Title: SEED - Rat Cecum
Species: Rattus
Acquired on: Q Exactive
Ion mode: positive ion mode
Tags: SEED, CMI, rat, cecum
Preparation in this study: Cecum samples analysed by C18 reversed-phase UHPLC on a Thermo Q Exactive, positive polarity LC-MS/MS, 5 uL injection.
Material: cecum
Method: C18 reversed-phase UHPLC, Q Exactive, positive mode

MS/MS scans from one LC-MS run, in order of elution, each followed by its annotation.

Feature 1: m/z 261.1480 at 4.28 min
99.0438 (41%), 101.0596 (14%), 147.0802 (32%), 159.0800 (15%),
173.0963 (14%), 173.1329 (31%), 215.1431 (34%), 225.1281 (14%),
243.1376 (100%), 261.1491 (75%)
Composition C16H21O3+; not identified further.
Fragment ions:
  m/z 99.0438 C5H7O2+
  m/z 101.0596 C5H9O2+
  m/z 147.0802 C10H11O+
  m/z 159.0800 C11H11O+
  m/z 173.0963 C12H13O+ loss of C4H8O2
  m/z 173.1329 C13H17+ loss of C3H4O3
  m/z 215.1431 C15H19O+ loss of CH2O2
  m/z 225.1281 C16H17O+ loss of 2 H2O
  m/z 243.1376 C16H19O2+ loss of H2O
  m/z 261.1491 C16H21O3+ precursor

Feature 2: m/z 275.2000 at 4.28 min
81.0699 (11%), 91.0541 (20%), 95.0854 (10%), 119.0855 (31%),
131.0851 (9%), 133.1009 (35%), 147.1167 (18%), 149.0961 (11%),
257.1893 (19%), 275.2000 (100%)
Composition C18H27O2+; not identified further. Likely class: Fatty Acyls.
Fragment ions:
  m/z 81.0699 C6H9+
  m/z 91.0541 C7H7+
  m/z 95.0854 C7H11+
  m/z 119.0855 C9H11+
  m/z 131.0851 C10H11+
  m/z 133.1009 C10H13+
  m/z 147.1167 C11H15+
  m/z 149.0961 C10H13O+
  m/z 257.1893 C18H25O+ loss of H2O
  m/z 275.2000 C18H27O2+ precursor

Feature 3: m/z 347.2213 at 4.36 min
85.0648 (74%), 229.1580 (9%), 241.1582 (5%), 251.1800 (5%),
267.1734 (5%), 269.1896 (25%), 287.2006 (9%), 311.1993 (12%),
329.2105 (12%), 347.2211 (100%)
Composition C21H31O4+; not identified further.
Fragment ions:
  m/z 85.0648 C5H9O+
  m/z 229.1580 C16H21O+
  m/z 241.1582 C17H21O+
  m/z 251.1800 C19H23+ loss of C2H8O4
  m/z 267.1734 C19H23O+ loss of C2H8O3
  m/z 269.1896 C19H25O+ loss of C2H6O3
  m/z 287.2006 C19H27O2+ loss of C2H4O2
  m/z 311.1993 C21H27O2+ loss of 2 H2O
  m/z 329.2105 C21H29O3+ loss of H2O
  m/z 347.2211 C21H31O4+ precursor

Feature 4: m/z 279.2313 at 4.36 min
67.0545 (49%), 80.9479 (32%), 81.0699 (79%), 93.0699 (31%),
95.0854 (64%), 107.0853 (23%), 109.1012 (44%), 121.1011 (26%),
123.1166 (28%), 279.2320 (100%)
Composition C18H31O2+; not identified further. Likely class: Fatty Acyls.
Fragment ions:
  m/z 67.0545 C5H7+
  m/z 81.0699 C6H9+
  m/z 93.0699 C7H9+
  m/z 95.0854 C7H11+
  m/z 107.0853 C8H11+
  m/z 109.1012 C8H13+
  m/z 121.1011 C9H13+
  m/z 123.1166 C9H15+
  m/z 279.2320 C18H31O2+ precursor

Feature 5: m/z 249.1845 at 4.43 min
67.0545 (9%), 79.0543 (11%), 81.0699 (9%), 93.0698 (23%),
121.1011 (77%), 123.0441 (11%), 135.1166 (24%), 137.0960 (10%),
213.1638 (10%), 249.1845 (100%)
Composition C16H25O2+; not identified further.
Fragment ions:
  m/z 67.0545 C5H7+
  m/z 79.0543 C6H7+
  m/z 81.0699 C6H9+
  m/z 93.0698 C7H9+
  m/z 121.1011 C9H13+
  m/z 123.0441 C7H7O2+
  m/z 135.1166 C10H15+
  m/z 137.0960 C9H13O+
  m/z 213.1638 C16H21+ loss of 2 H2O
  m/z 249.1845 C16H25O2+ precursor

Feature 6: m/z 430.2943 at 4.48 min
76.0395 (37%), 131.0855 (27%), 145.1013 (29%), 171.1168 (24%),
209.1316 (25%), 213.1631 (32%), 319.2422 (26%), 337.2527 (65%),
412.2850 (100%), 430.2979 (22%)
Composition C26H40NO4+; not identified further. Likely class: Steroids and steroid derivatives.
Fragment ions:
  m/z 76.0395 C2H6NO2+
  m/z 131.0855 C10H11+
  m/z 145.1013 C11H13+
  m/z 171.1168 C13H15+
  m/z 209.1316 C16H17+
  m/z 213.1631 C16H21+
  m/z 319.2422 C24H31+
  m/z 337.2527 C24H33O+ loss of C2H7NO3
  m/z 412.2850 C26H38NO3+ loss of H2O
  m/z 430.2979 C26H40NO4+ precursor

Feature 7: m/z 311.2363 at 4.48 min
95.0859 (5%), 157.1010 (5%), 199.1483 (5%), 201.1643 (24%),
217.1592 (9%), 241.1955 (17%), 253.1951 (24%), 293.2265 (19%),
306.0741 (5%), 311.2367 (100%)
Composition C22H31O+; not identified further.
Fragment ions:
  m/z 95.0859 C7H11+
  m/z 157.1010 C12H13+
  m/z 199.1483 C15H19+
  m/z 201.1643 C15H21+
  m/z 217.1592 C15H21O+ loss of C7H10
  m/z 241.1955 C18H25+ loss of C4H6O
  m/z 253.1951 C19H25+ loss of C3H6O
  m/z 293.2265 C22H29+ loss of H2O
  m/z 311.2367 C22H31O+ precursor

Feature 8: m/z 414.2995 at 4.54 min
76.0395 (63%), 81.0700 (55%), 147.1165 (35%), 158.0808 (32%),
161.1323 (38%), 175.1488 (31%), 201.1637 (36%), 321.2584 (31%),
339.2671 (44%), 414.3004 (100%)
Neutral formula C26H43NO5 ([M+H-2H2O]+); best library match Glycoursodeoxycholic acid, SMILES CC(CCC(=O)NCC(=O)O)C1CCC2C3C(O)CC4CC(O)CCC4(C)C3CCC12C. Belongs to Lipids and lipid-like molecules > Steroids and steroid derivatives.
Fragment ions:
  m/z 76.0395 C2H6NO2+
  m/z 81.0700 C6H9+
  m/z 147.1165 C11H15+
  m/z 158.0808 C7H12NO3+ (piece *C(C)CCC(=O)NCC(=O)O)
  m/z 161.1323 C12H17+
  m/z 175.1488 C13H19+
  m/z 201.1637 C15H21+
  m/z 321.2584 C24H33+ loss of C2H7NO3
  m/z 339.2671 C24H35O+ loss of C2H5NO2
  m/z 414.3004 C26H40NO3+ precursor

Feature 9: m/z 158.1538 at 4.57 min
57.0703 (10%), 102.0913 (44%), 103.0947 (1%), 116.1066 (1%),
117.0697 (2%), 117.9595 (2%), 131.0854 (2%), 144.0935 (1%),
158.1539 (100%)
Ion C9H20NO+, likely [M+H]+ of C9H19NO; structure open.
Fragment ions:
  m/z 57.0703 C4H9+
  m/z 102.0913 C5H12NO+ loss of C4H8
  m/z 158.1539 C9H20NO+ precursor

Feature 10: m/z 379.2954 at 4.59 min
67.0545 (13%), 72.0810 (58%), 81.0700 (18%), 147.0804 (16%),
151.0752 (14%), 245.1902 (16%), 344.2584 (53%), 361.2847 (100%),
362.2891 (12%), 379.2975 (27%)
Ion C22H39N2O3+, likely [M+H]+ of C22H38N2O3; structure open.
Fragment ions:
  m/z 67.0545 C5H7+
  m/z 72.0810 C4H10N+
  m/z 81.0700 C6H9+
  m/z 147.0804 C10H11O+
  m/z 151.0752 C9H11O2+
  m/z 245.1902 C17H25O+
  m/z 344.2584 C22H34NO2+ loss of H2O + NH3
  m/z 361.2847 C22H37N2O2+ loss of H2O
  m/z 379.2975 C22H39N2O3+ precursor

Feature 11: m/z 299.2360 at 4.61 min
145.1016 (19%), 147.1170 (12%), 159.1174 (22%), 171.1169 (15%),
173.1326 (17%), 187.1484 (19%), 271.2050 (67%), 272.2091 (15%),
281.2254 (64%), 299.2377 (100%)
Composition C21H31O+; not identified further. Likely class: Steroids and steroid derivatives.
Fragment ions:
  m/z 145.1016 C11H13+
  m/z 147.1170 C11H15+
  m/z 159.1174 C12H15+
  m/z 171.1169 C13H15+
  m/z 173.1326 C13H17+
  m/z 187.1484 C14H19+
  m/z 271.2050 C19H27O+ loss of C2H4
  m/z 281.2254 C21H29+ loss of H2O
  m/z 299.2377 C21H31O+ precursor
Chance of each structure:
  5beta-pregnan-3,20-dione, CC(=O)C1CCC2C3CCC4CC(=O)CCC4(C)C3CCC12C as [M+H-H2O]+ 36%
  CC1=CCC2=C3CCC4CC(=O)CCC4(C)C3CCC2(C)C1 as [M+H]+ 4%
  C=C=C1CCC2C3CC=C4CC(O)CCC4(C)C3CCC12C as [M+H]+ 4%
  none of these 56%

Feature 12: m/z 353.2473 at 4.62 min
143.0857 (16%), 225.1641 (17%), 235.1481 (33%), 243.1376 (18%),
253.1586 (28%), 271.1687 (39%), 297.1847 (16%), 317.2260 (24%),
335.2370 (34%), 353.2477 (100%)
Composition C24H33O2+; not identified further. Likely class: Steroids and steroid derivatives.
Fragment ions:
  m/z 143.0857 C11H11+
  m/z 225.1641 C17H21+
  m/z 235.1481 C18H19+
  m/z 243.1376 C16H19O2+
  m/z 253.1586 C18H21O+
  m/z 271.1687 C18H23O2+ loss of C6H10
  m/z 297.1847 C20H25O2+ loss of C4H8
  m/z 317.2260 C24H29+ loss of 2 H2O
  m/z 335.2370 C24H31O+ loss of H2O
  m/z 353.2477 C24H33O2+ precursor

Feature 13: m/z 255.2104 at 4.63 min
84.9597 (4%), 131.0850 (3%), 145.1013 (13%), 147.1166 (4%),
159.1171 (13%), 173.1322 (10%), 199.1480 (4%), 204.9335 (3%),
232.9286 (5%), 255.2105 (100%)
Composition C19H27+; not identified further.
Fragment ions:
  m/z 131.0850 C10H11+
  m/z 145.1013 C11H13+
  m/z 147.1166 C11H15+
  m/z 159.1171 C12H15+ loss of C7H12
  m/z 173.1322 C13H17+ loss of C6H10
  m/z 199.1480 C15H19+ loss of C4H8
  m/z 255.2105 C19H27+ precursor

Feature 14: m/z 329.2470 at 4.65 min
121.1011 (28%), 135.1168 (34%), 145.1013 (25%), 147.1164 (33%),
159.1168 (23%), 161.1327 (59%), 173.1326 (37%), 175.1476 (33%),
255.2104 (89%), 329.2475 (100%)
Composition C22H33O2+; not identified further. Likely class: Steroids and steroid derivatives.
Fragment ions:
  m/z 121.1011 C9H13+
  m/z 135.1168 C10H15+
  m/z 145.1013 C11H13+
  m/z 147.1164 C11H15+
  m/z 159.1168 C12H15+
  m/z 161.1327 C12H17+
  m/z 173.1326 C13H17+
  m/z 175.1476 C13H19+
  m/z 255.2104 C19H27+ loss of C3H6O2
  m/z 329.2475 C22H33O2+ precursor

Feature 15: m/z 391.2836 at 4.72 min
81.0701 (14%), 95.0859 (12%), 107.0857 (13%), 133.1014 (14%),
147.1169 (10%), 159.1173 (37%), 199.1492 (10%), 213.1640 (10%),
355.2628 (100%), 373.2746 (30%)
Composition C24H39O4+; not identified further. Likely class: Steroids and steroid derivatives.
Fragment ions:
  m/z 81.0701 C6H9+
  m/z 95.0859 C7H11+
  m/z 107.0857 C8H11+
  m/z 133.1014 C10H13+
  m/z 147.1169 C11H15+
  m/z 159.1173 C12H15+
  m/z 213.1640 C16H21+
  m/z 355.2628 C24H35O2+ loss of 2 H2O
  m/z 373.2746 C24H37O3+ loss of H2O

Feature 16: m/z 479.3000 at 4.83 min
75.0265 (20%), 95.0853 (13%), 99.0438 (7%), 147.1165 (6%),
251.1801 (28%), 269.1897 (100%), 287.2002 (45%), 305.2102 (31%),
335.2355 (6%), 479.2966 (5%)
Ion C27H43O7+, likely [M+H]+ of C27H42O7; structure open. Likely class: Steroids and steroid derivatives.
Fragment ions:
  m/z 95.0853 C7H11+
  m/z 99.0438 C5H7O2+
  m/z 147.1165 C11H15+
  m/z 251.1801 C19H23+
  m/z 269.1897 C19H25O+
  m/z 287.2002 C19H27O2+
  m/z 305.2102 C19H29O3+
  m/z 335.2355 C24H31O+
  m/z 479.2966 C27H43O7+ precursor

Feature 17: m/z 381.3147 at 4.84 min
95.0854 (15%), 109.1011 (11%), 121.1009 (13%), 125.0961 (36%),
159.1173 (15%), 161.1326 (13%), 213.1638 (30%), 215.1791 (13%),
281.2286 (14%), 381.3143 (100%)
Composition C27H41O+; not identified further. Likely class: Steroids and steroid derivatives.
Fragment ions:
  m/z 95.0854 C7H11+
  m/z 109.1011 C8H13+
  m/z 121.1009 C9H13+
  m/z 125.0961 C8H13O+
  m/z 159.1173 C12H15+
  m/z 161.1326 C12H17+
  m/z 213.1638 C16H21+
  m/z 215.1791 C16H23+
  m/z 381.3143 C27H41O+ precursor

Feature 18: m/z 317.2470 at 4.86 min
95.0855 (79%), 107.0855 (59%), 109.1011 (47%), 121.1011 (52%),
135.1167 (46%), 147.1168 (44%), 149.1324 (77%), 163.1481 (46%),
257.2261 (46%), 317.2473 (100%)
Composition C21H33O2+; not identified further.
Fragment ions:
  m/z 95.0855 C7H11+
  m/z 107.0855 C8H11+
  m/z 109.1011 C8H13+
  m/z 121.1011 C9H13+
  m/z 135.1167 C10H15+
  m/z 147.1168 C11H15+
  m/z 149.1324 C11H17+
  m/z 163.1481 C12H19+
  m/z 257.2261 C19H29+ loss of C2H4O2
  m/z 317.2473 C21H33O2+ precursor

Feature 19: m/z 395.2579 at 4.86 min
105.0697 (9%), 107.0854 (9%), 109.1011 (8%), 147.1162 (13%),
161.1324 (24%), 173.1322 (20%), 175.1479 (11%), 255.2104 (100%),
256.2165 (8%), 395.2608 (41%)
Best ion formula, uncertain: C26H35O3+. This ion alone may not settle the call.
Fragment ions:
  m/z 105.0697 C8H9+
  m/z 107.0854 C8H11+
  m/z 109.1011 C8H13+
  m/z 147.1162 C11H15+
  m/z 161.1324 C12H17+
  m/z 173.1322 C13H17+
  m/z 175.1479 C13H19+
  m/z 255.2104 C19H27+
  m/z 395.2608 C26H35O3+ precursor

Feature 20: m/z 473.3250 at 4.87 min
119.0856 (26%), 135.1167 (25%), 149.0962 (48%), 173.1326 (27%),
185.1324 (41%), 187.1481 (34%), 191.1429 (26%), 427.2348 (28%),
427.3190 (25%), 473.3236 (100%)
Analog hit: Platanic acid | CC(=O)C1CCC2(C(=O)O)CCC3(C)C(CCC4C5(C)CCC(O)C(C)(C)C5CCC43C)C12 | [M+H]+ | delta +13.9793 | +O -H2. So [M+H]+ of C29H44O5. Treat the relationship as a lead only.
Fragment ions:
  m/z 119.0856 C9H11+
  m/z 135.1167 C10H15+
  m/z 149.0962 C10H13O+
  m/z 173.1326 C13H17+
  m/z 185.1324 C14H17+
  m/z 187.1481 C14H19+
  m/z 191.1429 C13H19O+
  m/z 427.3190 C28H43O3+ loss of CH2O2
  m/z 473.3236 C29H45O5+ precursor

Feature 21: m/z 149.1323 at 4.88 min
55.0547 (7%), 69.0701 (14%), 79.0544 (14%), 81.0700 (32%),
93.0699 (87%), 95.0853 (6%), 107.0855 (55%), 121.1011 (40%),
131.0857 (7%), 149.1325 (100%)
Composition C11H17+; not identified further.
Fragment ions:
  m/z 55.0547 C4H7+ loss of C7H10
  m/z 69.0701 C5H9+ loss of C6H8
  m/z 79.0544 C6H7+ loss of C5H10
  m/z 81.0700 C6H9+ loss of C5H8
  m/z 93.0699 C7H9+ loss of C4H8
  m/z 95.0853 C7H11+ loss of C4H6
  m/z 107.0855 C8H11+ loss of C3H6
  m/z 121.1011 C9H13+ loss of C2H4
  m/z 149.1325 C11H17+ precursor

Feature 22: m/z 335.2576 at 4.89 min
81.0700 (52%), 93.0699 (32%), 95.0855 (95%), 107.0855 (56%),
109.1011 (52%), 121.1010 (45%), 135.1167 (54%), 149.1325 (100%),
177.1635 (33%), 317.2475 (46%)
Composition C21H35O3+; not identified further.
Fragment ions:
  m/z 81.0700 C6H9+
  m/z 93.0699 C7H9+
  m/z 95.0855 C7H11+
  m/z 107.0855 C8H11+
  m/z 109.1011 C8H13+
  m/z 121.1010 C9H13+
  m/z 135.1167 C10H15+
  m/z 149.1325 C11H17+
  m/z 177.1635 C13H21+
  m/z 317.2475 C21H33O2+ loss of H2O

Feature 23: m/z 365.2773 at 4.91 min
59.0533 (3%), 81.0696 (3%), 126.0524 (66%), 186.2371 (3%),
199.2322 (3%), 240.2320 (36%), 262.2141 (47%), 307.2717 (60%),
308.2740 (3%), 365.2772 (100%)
[M+Na]+ of C19H38N2O3: Lauramidopropyl betaine, CCCCCCCCCCCC(=O)NCCC[N+](C)(C)CC(=O)[O-], or an isomer much like it. Likely class: Carboxylic acids and derivatives.
Fragment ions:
  m/z 126.0524 C4H9NNaO2+
  m/z 240.2320 C15H30NO+
  m/z 262.2141 C15H29NNaO+
  m/z 307.2717 C17H36N2NaO+ loss of C2H2O2
  m/z 365.2772 C19H38N2NaO3+ precursor
Chance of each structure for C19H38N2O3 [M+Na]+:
  Lauramidopropyl betaine, CCCCCCCCCCCC(=O)NCCC[N+](C)(C)CC(=O)[O-] 93%
  none of these 7%

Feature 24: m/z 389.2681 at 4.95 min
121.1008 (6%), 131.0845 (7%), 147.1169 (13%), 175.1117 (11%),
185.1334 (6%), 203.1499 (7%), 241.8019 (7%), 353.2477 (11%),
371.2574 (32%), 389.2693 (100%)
Composition C24H37O4+; not identified further.
Fragment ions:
  m/z 121.1008 C9H13+
  m/z 131.0845 C10H11+
  m/z 147.1169 C11H15+
  m/z 175.1117 C12H15O+
  m/z 353.2477 C24H33O2+ loss of 2 H2O
  m/z 371.2574 C24H35O3+ loss of H2O
  m/z 389.2693 C24H37O4+ precursor
Chance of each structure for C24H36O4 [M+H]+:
  CCCCCC(O)c1ccc(C2CCC(=O)C2CCCCCCC(=O)O)cc1 18%
  CC(CCC(=O)O)C1CCC2C3CCC4CC(=O)C(=O)CC4(C)C3CCC12C 5%
  CCCCCC(O)c1cccc(C2CCC(=O)C2CCCCCCC(=O)O)c1 3%
  none of these 74%

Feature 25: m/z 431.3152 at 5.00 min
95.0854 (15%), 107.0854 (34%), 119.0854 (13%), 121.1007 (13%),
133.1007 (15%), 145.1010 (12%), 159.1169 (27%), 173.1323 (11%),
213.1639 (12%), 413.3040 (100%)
Composition C27H43O4+; not identified further. Likely class: Steroids and steroid derivatives.
Fragment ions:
  m/z 95.0854 C7H11+
  m/z 107.0854 C8H11+
  m/z 119.0854 C9H11+
  m/z 121.1007 C9H13+
  m/z 133.1007 C10H13+
  m/z 145.1010 C11H13+
  m/z 159.1169 C12H15+
  m/z 173.1323 C13H17+
  m/z 213.1639 C16H21+
  m/z 413.3040 C27H41O3+ loss of H2O

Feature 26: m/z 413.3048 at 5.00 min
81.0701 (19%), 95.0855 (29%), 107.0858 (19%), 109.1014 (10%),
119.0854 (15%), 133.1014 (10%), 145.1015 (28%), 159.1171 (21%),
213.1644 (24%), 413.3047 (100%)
Composition C27H41O3+; not identified further. Likely class: Steroids and steroid derivatives. May be an in-source fragment of 25.
Fragment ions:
  m/z 81.0701 C6H9+
  m/z 95.0855 C7H11+
  m/z 107.0858 C8H11+
  m/z 109.1014 C8H13+
  m/z 119.0854 C9H11+
  m/z 133.1014 C10H13+
  m/z 145.1015 C11H13+
  m/z 159.1171 C12H15+
  m/z 213.1644 C16H21+
  m/z 413.3047 C27H41O3+ precursor

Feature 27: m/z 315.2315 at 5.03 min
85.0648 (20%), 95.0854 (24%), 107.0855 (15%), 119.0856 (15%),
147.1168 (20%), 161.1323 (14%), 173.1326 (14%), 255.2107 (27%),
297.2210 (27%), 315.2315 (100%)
Composition C21H31O2+; not identified further. Likely class: Steroids and steroid derivatives.
Fragment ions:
  m/z 85.0648 C5H9O+
  m/z 95.0854 C7H11+
  m/z 107.0855 C8H11+
  m/z 119.0856 C9H11+
  m/z 147.1168 C11H15+
  m/z 161.1323 C12H17+
  m/z 173.1326 C13H17+
  m/z 255.2107 C19H27+ loss of C2H4O2
  m/z 297.2210 C21H29O+ loss of H2O
  m/z 315.2315 C21H31O2+ precursor

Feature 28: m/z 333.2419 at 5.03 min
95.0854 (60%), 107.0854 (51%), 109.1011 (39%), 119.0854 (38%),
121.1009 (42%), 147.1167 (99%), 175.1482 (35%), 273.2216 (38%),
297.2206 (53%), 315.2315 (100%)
Ion C21H33O3+, likely [M+H]+ of C21H32O3; structure open.
Fragment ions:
  m/z 95.0854 C7H11+
  m/z 107.0854 C8H11+
  m/z 109.1011 C8H13+
  m/z 119.0854 C9H11+
  m/z 121.1009 C9H13+
  m/z 147.1167 C11H15+
  m/z 175.1482 C13H19+
  m/z 273.2216 C19H29O+ loss of C2H4O2
  m/z 297.2206 C21H29O+ loss of 2 H2O
  m/z 315.2315 C21H31O2+ loss of H2O
Chance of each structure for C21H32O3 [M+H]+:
  Alfaxalone, CC(=O)C1CCC2C3CCC4CC(O)CCC4(C)C3C(=O)CC12C 24%
  CC(=O)C1CCC2C3CCC4CCC(O)CC4(C)C3C(=O)CC12C 6%
  CC(=O)C1CCC2C3CCC4CCCC(O)C4(C)C3C(=O)CC12C 5%
  CC(=O)C1CCC2C3CCC4CC(O)C(=O)CC4(C)C3CCC12C 5%
  CC(=O)C1CCC2(C)C(CCC3C4CCC(=O)OC4(C)CCC32)C1 (in silico) 3%
  none of these 57%

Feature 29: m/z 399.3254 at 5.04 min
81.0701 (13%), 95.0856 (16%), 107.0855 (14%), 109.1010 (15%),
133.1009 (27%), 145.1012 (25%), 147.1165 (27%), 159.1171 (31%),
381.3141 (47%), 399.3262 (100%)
Composition C27H43O2+; not identified further. Likely class: Steroids and steroid derivatives.
Fragment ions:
  m/z 81.0701 C6H9+
  m/z 95.0856 C7H11+
  m/z 107.0855 C8H11+
  m/z 109.1010 C8H13+
  m/z 133.1009 C10H13+
  m/z 145.1012 C11H13+
  m/z 147.1165 C11H15+
  m/z 159.1171 C12H15+
  m/z 381.3141 C27H41O+ loss of H2O
  m/z 399.3262 C27H43O2+ precursor

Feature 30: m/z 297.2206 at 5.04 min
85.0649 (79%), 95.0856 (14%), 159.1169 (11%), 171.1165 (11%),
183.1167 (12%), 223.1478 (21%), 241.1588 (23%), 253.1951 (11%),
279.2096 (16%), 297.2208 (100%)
Composition C21H29O+; not identified further. Likely class: Steroids and steroid derivatives.
Fragment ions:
  m/z 85.0649 C5H9O+
  m/z 95.0856 C7H11+
  m/z 159.1169 C12H15+
  m/z 171.1165 C13H15+
  m/z 183.1167 C14H15+
  m/z 223.1478 C17H19+ loss of C4H10O
  m/z 241.1588 C17H21O+ loss of C4H8
  m/z 253.1951 C19H25+ loss of C2H4O
  m/z 279.2096 C21H27+ loss of H2O
  m/z 297.2208 C21H29O+ precursor

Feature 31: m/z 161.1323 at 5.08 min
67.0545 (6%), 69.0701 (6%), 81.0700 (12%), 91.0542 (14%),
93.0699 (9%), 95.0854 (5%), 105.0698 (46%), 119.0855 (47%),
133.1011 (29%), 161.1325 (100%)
Composition C12H17+; not identified further.
Fragment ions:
  m/z 67.0545 C5H7+ loss of C7H10
  m/z 69.0701 C5H9+ loss of C7H8
  m/z 81.0700 C6H9+ loss of C6H8
  m/z 91.0542 C7H7+ loss of C5H10
  m/z 93.0699 C7H9+ loss of C5H8
  m/z 95.0854 C7H11+ loss of C5H6
  m/z 105.0698 C8H9+ loss of C4H8
  m/z 119.0855 C9H11+ loss of C3H6
  m/z 133.1011 C10H13+ loss of C2H4
  m/z 161.1325 C12H17+ precursor

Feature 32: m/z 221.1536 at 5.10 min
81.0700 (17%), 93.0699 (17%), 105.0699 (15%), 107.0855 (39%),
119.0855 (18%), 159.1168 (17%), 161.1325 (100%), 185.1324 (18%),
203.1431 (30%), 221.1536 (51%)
Composition C14H21O2+; not identified further.
Fragment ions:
  m/z 81.0700 C6H9+
  m/z 93.0699 C7H9+
  m/z 105.0699 C8H9+
  m/z 107.0855 C8H11+
  m/z 119.0855 C9H11+
  m/z 159.1168 C12H15+ loss of C2H6O2
  m/z 161.1325 C12H17+ loss of C2H4O2
  m/z 185.1324 C14H17+ loss of 2 H2O
  m/z 203.1431 C14H19O+ loss of H2O
  m/z 221.1536 C14H21O2+ precursor

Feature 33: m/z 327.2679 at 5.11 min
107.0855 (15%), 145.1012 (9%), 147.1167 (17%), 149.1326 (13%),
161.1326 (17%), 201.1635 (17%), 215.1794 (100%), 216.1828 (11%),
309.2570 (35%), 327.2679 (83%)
Composition C23H35O+; not identified further. Likely class: Steroids and steroid derivatives.
Fragment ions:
  m/z 107.0855 C8H11+
  m/z 145.1012 C11H13+
  m/z 147.1167 C11H15+
  m/z 149.1326 C11H17+
  m/z 161.1326 C12H17+
  m/z 201.1635 C15H21+
  m/z 215.1794 C16H23+
  m/z 309.2570 C23H33+ loss of H2O
  m/z 327.2679 C23H35O+ precursor
Chance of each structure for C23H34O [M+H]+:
  C=C1C=CCC23CCC4C(CCC5CC(O)CCC54C)C2CCC13 7%
  C#CC(C)C1CCC2C3CC=C4CC(O)CCC4(C)C3CCC12C 6%
  CC1CC(O)CC2CCC3=C4CCC5CCCCC5C4=CCC3C12 3%
  none of these 84%

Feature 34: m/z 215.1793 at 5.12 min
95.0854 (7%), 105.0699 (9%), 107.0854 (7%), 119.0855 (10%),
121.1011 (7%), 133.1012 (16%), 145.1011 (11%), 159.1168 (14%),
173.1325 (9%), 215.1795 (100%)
Composition C16H23+; not identified further.
Fragment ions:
  m/z 95.0854 C7H11+
  m/z 105.0699 C8H9+
  m/z 107.0854 C8H11+
  m/z 119.0855 C9H11+ loss of C7H12
  m/z 121.1011 C9H13+ loss of C7H10
  m/z 133.1012 C10H13+ loss of C6H10
  m/z 145.1011 C11H13+ loss of C5H10
  m/z 159.1168 C12H15+ loss of C4H8
  m/z 173.1325 C13H17+ loss of C3H6
  m/z 215.1795 C16H23+ precursor

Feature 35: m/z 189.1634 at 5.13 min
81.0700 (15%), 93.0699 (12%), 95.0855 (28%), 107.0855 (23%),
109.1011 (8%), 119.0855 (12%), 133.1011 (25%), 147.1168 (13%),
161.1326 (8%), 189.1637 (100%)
Composition C14H21+; not identified further.
Fragment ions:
  m/z 81.0700 C6H9+
  m/z 93.0699 C7H9+ loss of C7H12
  m/z 95.0855 C7H11+ loss of C7H10
  m/z 107.0855 C8H11+ loss of C6H10
  m/z 109.1011 C8H13+ loss of C6H8
  m/z 119.0855 C9H11+ loss of C5H10
  m/z 133.1011 C10H13+ loss of C4H8
  m/z 147.1168 C11H15+ loss of C3H6
  m/z 161.1326 C12H17+ loss of C2H4
  m/z 189.1637 C14H21+ precursor

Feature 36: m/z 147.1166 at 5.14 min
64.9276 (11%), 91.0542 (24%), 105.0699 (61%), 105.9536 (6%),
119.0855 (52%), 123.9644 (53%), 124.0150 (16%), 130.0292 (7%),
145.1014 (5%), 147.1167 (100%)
Composition C11H15+; not identified further.
Fragment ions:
  m/z 91.0542 C7H7+ loss of C4H8
  m/z 105.0699 C8H9+ loss of C3H6
  m/z 119.0855 C9H11+ loss of C2H4
  m/z 147.1167 C11H15+ precursor

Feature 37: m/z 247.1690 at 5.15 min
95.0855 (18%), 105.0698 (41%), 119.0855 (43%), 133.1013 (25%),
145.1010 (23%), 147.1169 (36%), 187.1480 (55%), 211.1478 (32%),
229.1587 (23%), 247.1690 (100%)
Composition C16H23O2+; not identified further.
Fragment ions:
  m/z 95.0855 C7H11+
  m/z 105.0698 C8H9+
  m/z 119.0855 C9H11+
  m/z 133.1013 C10H13+
  m/z 145.1010 C11H13+
  m/z 147.1169 C11H15+
  m/z 187.1480 C14H19+ loss of C2H4O2
  m/z 211.1478 C16H19+ loss of 2 H2O
  m/z 229.1587 C16H21O+ loss of H2O
  m/z 247.1690 C16H23O2+ precursor

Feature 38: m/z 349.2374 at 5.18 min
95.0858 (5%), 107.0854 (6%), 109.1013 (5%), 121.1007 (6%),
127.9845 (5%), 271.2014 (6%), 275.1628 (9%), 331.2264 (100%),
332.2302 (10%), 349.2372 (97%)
Ion C21H33O4+, likely [M+H]+ of C21H32O4; structure open. Likely class: Prenol lipids.
Fragment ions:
  m/z 95.0858 C7H11+
  m/z 107.0854 C8H11+
  m/z 109.1013 C8H13+
  m/z 121.1007 C9H13+
  m/z 331.2264 C21H31O3+ loss of H2O
  m/z 349.2372 C21H33O4+ precursor
Chance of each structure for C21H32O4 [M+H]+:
  Alfadolone, CC12CC(=O)C3C(CCC4CC(O)CCC43C)C1CCC2C(=O)CO 41%
  CC(=O)C1(O)CCC2C3CCC4CC(O)CCC4(C)C3C(=O)CC21C 6%
  none of these 53%
